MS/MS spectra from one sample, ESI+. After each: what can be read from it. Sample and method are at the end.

add_spectrum(id=1, precursor=310.2012, charge="1+", x=[79.053, 81.070, 83.048, 85.028, 86.031, 87.035, 111.046, 119.087, 121.101, 123.042, 131.036, 135.118, 145.050, 149.093, 153.091, 167.113, 207.098, 210.139, 219.054, 227.067, 229.125, 251.128, 251.165, 267.176, 274.089, 285.138, 294.177, 299.147, 310.200], rel_int=[3, 5, 1, 68, 2, 1, 1, 2, 3, 1, 2, 2, 2, 7, 1, 2, 2, 2, 1, 2, 2, 14, 2, 1, 1, 3, 2, 2, 100], annotation=["", "C6H9+", "", "C4H5O2+", "", "", "", "", "C9H13+ (C8H15NO4 lost)", "", "", "", "", "", "", "", "", "", "", "", "", "", "", "", "", "", "", "", "C17H28NO4+ precursor"])
Annotation: Composition C17H28NO4+; not identified further. Likely class: Fatty Acyls. Eluted at 268 s.

add_spectrum(id=2, precursor=310.2012, charge="1+", x=[79.054, 81.070, 85.028, 86.031, 93.071, 107.049, 107.087, 109.100, 121.101, 123.043, 131.086, 144.101, 149.100, 225.074, 228.978, 251.129, 269.960, 308.104, 310.202], rel_int=[2, 1, 58, 4, 3, 2, 1, 2, 8, 1, 1, 2, 3, 2, 1, 15, 1, 2, 100], annotation=["", "", "C4H5O2+", "", "", "", "", "", "C9H13+ (C8H15NO4 lost)", "", "", "C7H14NO2+ (C10H14O2 lost)", "", "", "", "", "", "", "C17H28NO4+ precursor"])
Annotation: CAR 10:3, C17H27NO4, [M+H]+; acylcarnitine by its class-specific fragments. The chain is known only by its carbons and double bonds. Eluted at 269 s.

add_spectrum(id=3, precursor=310.2016, charge="1+", x=[81.064, 85.028, 85.064, 86.031, 93.071, 107.049, 119.087, 121.100, 130.047, 131.085, 144.101, 151.002, 157.065, 161.014, 161.135, 167.074, 178.999, 179.163, 185.089, 189.010, 195.107, 204.105, 233.062, 235.131, 237.154, 239.167, 249.097, 251.089, 251.128, 253.099, 254.052, 255.873, 257.151, 291.170, 298.032, 310.201], rel_int=[1, 38, 1, 2, 2, 2, 3, 3, 1, 1, 3, 1, 2, 2, 3, 2, 1, 2, 2, 2, 1, 1, 2, 2, 1, 2, 1, 2, 18, 1, 1, 2, 2, 2, 1, 100], annotation=["", "C4H5O2+", "", "", "C7H9+", "C7H7O+", "", "C9H13+ (C8H15NO4 lost)", "", "", "C7H14NO2+ (C10H14O2 lost)", "", "C11H9O+ (C6H19NO3 lost)", "", "", "", "", "", "", "", "", "", "", "C14H19O3+ (C3H9NO lost)", "", "", "", "", "C14H19O4+ (C3H9N lost)", "", "", "", "", "", "", "C17H28NO4+ precursor"])
Annotation: CAR 10:3, C17H27NO4, [M+H]+; acylcarnitine by its class-specific fragments. Eluted at 270 s.

add_spectrum(id=4, precursor=332.2430, charge="1+", x=[84.077, 85.029, 103.035, 120.091, 121.012, 141.071, 144.103, 147.114, 148.077, 155.019, 155.040, 155.084, 161.054, 162.100, 169.101, 172.074, 180.090, 184.072, 191.023, 192.965, 206.120, 209.098, 222.130, 237.037, 237.077, 250.178, 271.033, 273.160, 277.129, 289.005, 289.105, 315.203, 316.984, 330.038, 330.081, 332.244], rel_int=[5, 18, 5, 7, 4, 5, 11, 7, 4, 5, 4, 5, 6, 6, 6, 5, 7, 9, 4, 7, 5, 5, 4, 4, 4, 7, 4, 7, 4, 5, 8, 8, 6, 5, 5, 100], annotation=["", "C4H5O2+", "", "", "C3H5O5+", "", "", "", "", "", "", "", "", "", "C13H13+ (C4H21NO5 lost)", "", "", "", "", "", "", "", "", "", "", "", "", "", "", "", "", "", "", "", "", "C17H34NO5+ precursor"])
Annotation: Level 3: CAR 10:0;O | C17H33NO5 | [M+H]+. The places of the oxygens and of any double bond are not determined. Eluted at 271 s.

add_spectrum(id=5, precursor=332.2440, charge="1+", x=[79.053, 81.069, 85.027, 88.040, 95.047, 95.085, 97.065, 99.081, 103.039, 107.085, 123.011, 123.082, 123.116, 132.055, 144.102, 145.048, 147.112, 155.082, 162.992, 171.019, 193.159, 209.136, 225.097, 229.074, 232.065, 240.062, 256.158, 261.171, 281.033, 288.142, 289.106, 290.130, 293.069, 317.255, 322.148, 332.242], rel_int=[2, 5, 17, 3, 3, 5, 3, 5, 3, 3, 2, 4, 3, 2, 3, 4, 3, 3, 3, 3, 3, 3, 3, 3, 3, 5, 2, 4, 2, 3, 3, 2, 4, 3, 3, 100], annotation=["C6H7+", "", "", "", "", "C7H11+", "C6H9O+", "C6H11O+", "C4H7O3+", "C8H11+", "", "", "C9H15+", "", "C7H14NO2+ (C10H20O3 lost)", "", "", "", "", "", "", "", "", "", "", "", "", "", "", "", "", "", "", "", "", "C17H34NO5+ precursor"])
Annotation: Lipid: CAR 10:0;O (C17H33NO5, [M+H]+). Eluted at 272 s.

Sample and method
Source: Homo sapiens
Instrument: maXis 4G
Preparation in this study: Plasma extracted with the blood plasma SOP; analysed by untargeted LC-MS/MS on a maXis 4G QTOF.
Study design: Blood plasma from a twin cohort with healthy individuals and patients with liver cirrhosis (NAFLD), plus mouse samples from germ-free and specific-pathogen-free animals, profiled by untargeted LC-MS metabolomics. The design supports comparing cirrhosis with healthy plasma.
Clinical group: healthy
Material: blood plasma
Project: Nobel twin study blood plasma
Repository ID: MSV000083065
